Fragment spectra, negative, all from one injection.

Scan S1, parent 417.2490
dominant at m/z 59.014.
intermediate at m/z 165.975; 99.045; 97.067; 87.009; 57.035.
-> Composition C21H37O8-; not identified further. Estimated probability 0.98. It comes off at 715 s. Energy setting: 30.
Fragment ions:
  57.035 C3H5O-
  59.014 C2H3O2-
  87.009 C3H3O3-
  97.067 C6H9O-
  99.045 C5H7O2-

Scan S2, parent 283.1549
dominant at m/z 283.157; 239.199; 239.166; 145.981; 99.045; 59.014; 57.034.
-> Composition C15H23O5-; not identified further. Estimated probability 0.91. It comes off at 716 s. Energy setting: 30.
Possible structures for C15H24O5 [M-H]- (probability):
  0.22 Dihydroartemisinin, CC1CCC2C(C)C(O)OC3OC4(C)CCC1C32OO4
  0.78 none of these
Fragment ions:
  57.034 C3H5O-
  59.014 C2H3O2-
  99.045 C5H7O2-
  239.166 C14H23O3- loss of CO2
  283.157 C15H23O5- precursor

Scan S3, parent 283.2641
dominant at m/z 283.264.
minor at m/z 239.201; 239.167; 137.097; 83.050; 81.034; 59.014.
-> Composition C18H35O2-; not identified further. May be an in-source fragment. Estimated probability 0.99. It comes off at 717 s. Energy setting: 30.
Fragment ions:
  59.014 C2H3O2-
  81.034 C5H5O-
  83.050 C5H7O-
  137.097 C9H13O-
  239.201 C15H27O2- loss of C3H8
  283.264 C18H35O2- precursor

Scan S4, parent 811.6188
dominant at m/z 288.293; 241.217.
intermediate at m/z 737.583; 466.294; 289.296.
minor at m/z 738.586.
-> Unknown. It comes off at 717 s. Energy setting: 30.

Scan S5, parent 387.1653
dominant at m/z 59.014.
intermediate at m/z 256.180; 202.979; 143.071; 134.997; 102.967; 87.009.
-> Composition C18H27O9-; not identified further. Estimated probability 0.99. It comes off at 717 s. Energy setting: 30.
Fragment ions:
  59.014 C2H3O2-
  87.009 C3H3O3-
  143.071 C7H11O3-

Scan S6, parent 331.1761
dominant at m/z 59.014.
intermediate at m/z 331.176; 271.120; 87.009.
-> Composition C16H27O7-; not identified further. Estimated probability 0.98. It comes off at 716 s. Energy setting: 30.
Fragment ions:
  59.014 C2H3O2-
  87.009 C3H3O3-
  331.176 C16H27O7- precursor

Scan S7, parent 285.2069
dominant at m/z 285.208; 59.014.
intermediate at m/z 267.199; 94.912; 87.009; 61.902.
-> Composition C16H29O4-; not identified further. Estimated probability 0.98. It comes off at 716 s. Energy setting: 30.
Fragment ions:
  59.014 C2H3O2-
  87.009 C3H3O3-
  285.208 C16H29O4- precursor

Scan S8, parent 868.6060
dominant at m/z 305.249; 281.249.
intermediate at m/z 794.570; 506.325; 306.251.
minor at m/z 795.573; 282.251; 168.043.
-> Level 3: PC 18:1_20:3 | C46H84NO8P | [M+CH3COO]-. Chain lengths come from the fragments; sn-positions and double-bond positions are open. It comes off at 717 s. Energy setting: 30.
Fragment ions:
  168.043 C4H11NO4P-
  281.249 C18H33O2-
  305.249 C20H33O2-
  506.325 C25H49NO7P-
  794.570 C45H81NO8P- loss of C3H6O2

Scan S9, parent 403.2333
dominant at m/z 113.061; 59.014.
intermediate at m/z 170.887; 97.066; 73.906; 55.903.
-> Composition C20H35O8-; not identified further. Estimated probability 0.98. It comes off at 717 s. Energy setting: 30.
Fragment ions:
  59.014 C2H3O2-
  97.066 C6H9O-
  113.061 C6H9O2-

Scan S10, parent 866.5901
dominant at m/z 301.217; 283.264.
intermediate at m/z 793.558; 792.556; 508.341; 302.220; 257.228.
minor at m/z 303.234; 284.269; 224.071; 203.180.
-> [M+CH3COO]- of PC 18:0_20:5, C46H82NO8P (rule-based lipid annotation). It comes off at 717 s. Energy setting: 30.
Fragment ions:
  257.228 C19H29-
  283.264 C18H35O2-
  301.217 C20H29O2-
  508.341 C25H51NO7P-
  792.556 C45H79NO8P- loss of C3H6O2

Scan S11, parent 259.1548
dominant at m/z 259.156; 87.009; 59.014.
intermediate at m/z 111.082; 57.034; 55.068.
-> Composition C13H23O5-; not identified further. Estimated probability 0.98. It comes off at 716 s. Energy setting: 30.
Fragment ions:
  57.034 C3H5O-
  59.014 C2H3O2-
  87.009 C3H3O3-
  111.082 C7H11O-
  259.156 C13H23O5- precursor

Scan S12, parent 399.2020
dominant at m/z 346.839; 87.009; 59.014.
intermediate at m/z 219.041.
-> Composition C20H31O8-; not identified further. Estimated probability 0.92. It comes off at 717 s. Energy setting: 30.
Fragment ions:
  59.014 C2H3O2-
  87.009 C3H3O3-

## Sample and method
Instrument: Thermo Orbitrap ID-X Tribrid
Method: negative mode lipidomics, C18
Run type: pooled QC
Sample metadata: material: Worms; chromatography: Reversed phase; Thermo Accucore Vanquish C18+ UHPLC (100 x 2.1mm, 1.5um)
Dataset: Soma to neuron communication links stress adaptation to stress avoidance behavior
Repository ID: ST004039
